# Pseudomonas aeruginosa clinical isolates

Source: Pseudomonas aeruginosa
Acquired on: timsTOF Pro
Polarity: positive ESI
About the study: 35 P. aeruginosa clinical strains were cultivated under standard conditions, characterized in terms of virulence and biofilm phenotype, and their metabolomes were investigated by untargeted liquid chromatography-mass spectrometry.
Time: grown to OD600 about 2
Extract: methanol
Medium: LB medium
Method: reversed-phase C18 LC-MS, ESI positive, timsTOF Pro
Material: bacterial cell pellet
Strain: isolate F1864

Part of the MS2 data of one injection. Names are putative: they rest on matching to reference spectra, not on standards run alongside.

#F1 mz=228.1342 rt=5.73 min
69.070/59 C5H9+
70.065/328 C4H8N+
73.040/33
84.080/44 C5H10N+
85.039/316 C3H5N2O+
86.096/94 C5H12N+
96.081/41 C6H10N+
113.036/58 C4H5N2O2+
113.108/126 C6H13N2+
141.103/999 C7H13N2O+ loss of C3H5NO2
142.104/38
169.097/174 C8H13N2O2+ loss of C2H5NO
211.108/262 C10H15N2O3+ loss of NH3
212.112/31
ID: Ion C10H18N3O3+, likely [M+H]+ of C10H17N3O3; structure open.
Chance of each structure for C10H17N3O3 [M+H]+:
  0.39 Cordycedipeptide A, CCC(C)C1NC(=O)C(CC(N)=O)NC1=O
  0.20 CC(C)CC1NC(=O)C(CC(N)=O)NC1=O
  0.41 something else

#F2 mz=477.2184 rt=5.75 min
70.065/301 C4H8N+
72.081/225 C4H10N+
74.060/478 C3H8NO+
84.044/890 C4H6NO+
84.081/201 C5H10N+
86.096/492 C5H12N+
102.055/492 C4H8NO2+
118.087/222 C5H12NO2+
140.071/215 C7H10NO2+
157.134/509 C8H17N2O+
183.113/251 C9H15N2O2+
203.103/999 C8H15N2O4+
229.119/810 C10H17N2O4+
231.097/779 C9H15N2O5+
ID: Ion C19H33N4O10+, likely [M+H]+ of C19H32N4O10; structure open. Likely class: Polypeptides.
Chance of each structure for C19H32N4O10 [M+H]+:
  0.16 CC(C)C(NC(=O)C(CCC(=O)O)NC(=O)C(CCC(=O)O)NC(=O)C(N)C(C)O)C(=O)O (in silico)
  0.84 something else

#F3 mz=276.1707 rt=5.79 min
56.049/291 C3H6N+
72.080/420 C4H10N+
74.059/250 C3H8NO+
84.081/999 C5H10N+
86.096/683 C5H12N+
91.055/717 C7H7+
103.055/285 C8H7+
110.072/482 C5H8N3+
120.080/510 C8H10N+
129.103/372 C6H13N2O+
156.078/474 C6H10N3O2+
175.086/430 C10H11N2O+
231.150/322 C14H19N2O+ loss of CH3NO
259.144/922 C15H19N2O2+ loss of NH3
ID: Ion formula probably C15H22N3O2+.
Chance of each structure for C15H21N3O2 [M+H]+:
  0.25 3-(4-aminobutyl)-6-benzylpiperazine-2,5-dione, NCCCCC1NC(=O)C(Cc2ccccc2)NC1=O
  0.75 something else

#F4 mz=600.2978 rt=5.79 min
72.080/149 C4H10N+
84.044/86
84.080/328 C5H10N+
129.102/592 C6H13N2O+
136.039/71 C7H6NO2+
214.119/110 C9H16N3O3+
240.134/301 C11H18N3O3+
245.077/88
262.104/317 C9H16N3O6+
321.194/67
339.204/130 C16H27N4O4+
453.245/70
583.270/89
600.297/999 precursor
ID: Ion C25H42N7O10+, likely [M+H]+ of C25H41N7O10; structure open.
Chance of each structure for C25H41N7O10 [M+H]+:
  0.18 CC(C)C(NC(=O)C(CCCCN)NC(=O)C1CCC(=O)N1)C(=O)NC(CC(N)=O)C(=O)NC(CCC(=O)O)C(=O)O (in silico)
  0.82 something else

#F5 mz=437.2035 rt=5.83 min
70.065/695 C4H8N+
71.068/38
86.096/20
91.055/61 C7H7+
110.072/40 C5H8N3+
119.050/63 C8H7O+
136.076/409 C8H10NO+
137.079/27
203.103/999 C8H15N2O4+
204.106/82
207.113/226 C11H15N2O2+
208.116/22
ID: Ion C20H29N4O7+, likely [M+H]+ of C20H28N4O7; structure open. Likely class: Polypeptides.
Chance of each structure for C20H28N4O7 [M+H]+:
  0.10 CC(NC(=O)C(N)Cc1ccc(O)cc1)C(=O)N1CCCC1C(=O)NC(CO)C(=O)O (in silico)
  0.06 CC(N)C(=O)NC(Cc1ccc(O)cc1)C(=O)N1CCCC1C(=O)NC(CO)C(=O)O (in silico)
  0.84 something else

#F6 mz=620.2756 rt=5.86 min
74.060/251 C3H8NO+
84.044/550 C4H6NO+
86.096/999 C5H12N+
102.055/676 C4H8NO2+
148.061/833 C5H10NO4+
187.144/473 C9H19N2O2+
197.129/689 C10H17N2O2+
215.140/665 C10H19N2O3+
231.098/395 C9H15N2O5+
241.082/291 C10H13N2O5+
259.093/942 C10H15N2O6+
277.103/360
326.173/374 C15H24N3O5+
620.277/267 precursor
ID: Ion C25H42N5O13+, likely [M+H]+ of C25H41N5O13; structure open. Likely class: Polypeptides.
Chance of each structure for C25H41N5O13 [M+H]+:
  0.09 CC(C)CC(N)C(=O)NC(C(=O)NC(CCC(=O)O)C(=O)NC(CCC(=O)O)C(=O)NC(CCC(=O)O)C(=O)O)C(C)O (in silico)
  0.04 CCC(C)C(N)C(=O)NC(C(=O)NC(CCC(=O)O)C(=O)NC(CCC(=O)O)C(=O)NC(CCC(=O)O)C(=O)O)C(C)O (in silico)
  0.87 something else

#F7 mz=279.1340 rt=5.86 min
70.065/369 C4H8N+ pyrrolinium (proline/pyrrolidine immonium)
84.045/32 C4H6NO+
86.097/49 C5H12N+
91.054/602 C7H7+ benzyl/tropylium
92.057/33
107.050/63
110.072/31
114.056/69 C5H8NO2+ (*N1CCCC1C(=O)O)
116.071/810 C5H10NO2+ (*N1CCCC1C(=O)O)
117.076/39
119.050/140 C8H7O+
120.053/27
136.076/999 C8H10NO+ tyrosine immonium
137.080/78
ID: Level 2: tyrosyl-proline | C14H18N2O4 | [M+H]+ | NC(Cc1ccc(O)cc1)C(=O)N1CCCC1C(=O)O Isomers are not excluded.

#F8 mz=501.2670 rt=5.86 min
70.064/454 C4H8N+
86.096/730 C5H12N+
87.055/191 C3H7N2O+
125.071/52 C6H9N2O+
157.134/436 C8H17N2O+
185.129/397 C9H17N2O2+
203.103/999
204.107/137
212.103/84 C9H14N3O3+
241.082/80
283.093/62 C12H15N2O6+
299.173/145 C13H23N4O4+
300.121/95 C12H18N3O6+
317.146/181 C12H21N4O6+
ID: Ion C21H37N6O8+, likely [M+H]+ of C21H36N6O8; structure open.
Chance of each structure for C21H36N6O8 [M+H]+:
  0.16 CC(C)CC(NC(=O)C(C)N)C(=O)NC(CC(N)=O)C(=O)N1CCCC1C(=O)NC(CO)C(=O)O (in silico)
  0.03 CC(C)CC(NC(=O)C(C)N)C(=O)NC(CC(N)=O)C(=O)NC(CO)C(=O)N1CCCC1C(=O)O
  0.81 something else

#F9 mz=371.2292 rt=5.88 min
69.070/191
70.065/182 C4H8N+
72.081/122
84.044/940 C4H6NO+
84.080/960 C5H10N+
85.048/103
86.096/999 C5H12N+
129.067/123
129.103/615 C6H13N2O+
130.087/691 C6H12NO2+
147.113/995 C6H15N2O2+
155.081/135
197.129/686 C10H17N2O2+
371.230/530 precursor
ID: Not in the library, but it fragments like PyroGlu-Pro-Lys (NCCCCC(NC(=O)C1CCCN1C(=O)C1CCC(=O)N1)C(=O)O) offset by +16.0313 = +CH4. 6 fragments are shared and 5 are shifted. Formula C17H30N4O5, [M+H]+. The formula is firmer than the structure.

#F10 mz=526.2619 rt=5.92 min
70.064/108 C4H8N+
84.044/136 C4H6NO+
86.096/375 C5H12N+
102.055/73 C4H8NO2+
110.072/999 C5H8N3+
111.074/80
120.081/43 C8H10N+
209.104/67 C9H13N4O2+
227.115/427 C9H15N4O3+
228.116/54
341.219/85
437.213/82 C19H29N6O6+ loss of C3H7NO2
508.252/85 C22H34N7O7+ loss of H2O
526.261/209 precursor
ID: Ion C22H36N7O8+, likely [M+H]+ of C22H35N7O8; structure open.
Chance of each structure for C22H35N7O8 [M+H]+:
  0.14 CCC(C)C(NC(=O)CNC(=O)C(N)CCC(=O)O)C(=O)NC(Cc1cnc[nH]1)C(=O)NC(C)C(=O)O (in silico)
  0.08 CC(C)CC(NC(=O)CNC(=O)C(N)CCC(=O)O)C(=O)NC(Cc1cnc[nH]1)C(=O)NC(C)C(=O)O
  0.78 something else

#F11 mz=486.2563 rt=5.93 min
70.064/548 C4H8N+
84.044/232 C4H6NO+
86.096/590 C5H12N+
87.099/42
101.071/54 C4H9N2O+
120.080/80 C8H10N+
131.118/227 C6H15N2O+
148.061/51 C5H10NO4+
152.107/34
214.156/39
225.122/59
242.151/100 C11H20N3O3+
245.113/999 C10H17N2O5+
246.118/109
ID: Composition C21H36N5O8+; not identified further.

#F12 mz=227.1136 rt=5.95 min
69.070/183 C5H9+
70.065/819 C4H8N+
72.080/427
83.060/235 C4H7N2+
86.097/575 C5H12N+
93.045/238 C5H5N2+
101.070/173
110.073/999
113.111/218
116.073/170
120.066/193 C4H10NO3+
152.072/151
169.098/202 C8H13N2O2+ loss of CH2N2O
191.082/161
ID: Composition C9H15N4O3+; not identified further. Possibly formed in the source.
